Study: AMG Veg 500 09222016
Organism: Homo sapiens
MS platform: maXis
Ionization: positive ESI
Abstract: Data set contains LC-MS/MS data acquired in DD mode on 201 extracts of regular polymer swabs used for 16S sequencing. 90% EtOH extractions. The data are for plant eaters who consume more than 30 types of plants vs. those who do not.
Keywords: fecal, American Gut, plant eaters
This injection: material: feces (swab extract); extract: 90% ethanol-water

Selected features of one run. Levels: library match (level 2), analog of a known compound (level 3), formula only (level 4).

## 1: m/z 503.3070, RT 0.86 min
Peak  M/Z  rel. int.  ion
1  503.311  9  precursor
2  460.274  3
3  459.285  10  C20H43O11+ loss of C2H4O
4  415.247  4
5  371.238  4
6  327.197  5
7  306.755  3
8  283.177  5  C12H27O7+
9  265.163  4
10  221.137  9
11  207.132  3
12  205.096  4
13  177.113  33  C8H17O4+
14  134.094  4
15  133.086  100  C6H13O3+
16  131.073  4
17  117.091  4  C6H13O2+
18  107.074  5
19  90.063  9
20  89.060  71  C4H9O2+
21  87.044  12  C4H7O2+
22  80.056  5
Call: Tentative: undecaethylene glycol (C22H46O12, [M+H]+), OCCOCCOCCOCCOCCOCCOCCOCCOCCOCCOCCO, or a close isomer. Class: Organic oxygen compounds / Organooxygen compounds.

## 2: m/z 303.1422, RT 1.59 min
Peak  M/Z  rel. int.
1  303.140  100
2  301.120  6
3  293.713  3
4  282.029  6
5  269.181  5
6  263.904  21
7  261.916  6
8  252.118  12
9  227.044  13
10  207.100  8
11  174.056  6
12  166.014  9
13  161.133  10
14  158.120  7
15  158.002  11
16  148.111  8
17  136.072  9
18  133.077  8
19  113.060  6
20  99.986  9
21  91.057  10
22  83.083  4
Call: No annotation.

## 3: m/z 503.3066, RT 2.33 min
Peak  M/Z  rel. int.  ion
1  503.309  9  precursor
2  500.244  2
3  459.285  7  C20H43O11+ loss of C2H4O
4  309.195  2
5  283.177  3  C12H27O7+ from *OCCOCCOCCOCCOCCOCCO
6  265.162  3
7  221.138  7
8  205.075  2
9  177.114  40  C8H17O4+ from *CCOCCOCCOCCO
10  147.067  3
11  134.090  6
12  133.087  99  C6H13O3+ from *CCOCCOCCO
13  131.072  5  C6H11O3+
14  107.071  10  C4H11O3+ from *OCCOCCO
15  91.074  3
16  89.061  100  C4H9O2+ from *CCOCCO
17  87.045  7  C4H7O2+
Call: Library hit: undecaethylene glycol; C22H46O12; [M+H]+; OCCOCCOCCOCCOCCOCCOCCOCCOCCOCCOCCO. (Organic oxygen compounds > Organooxygen compounds)
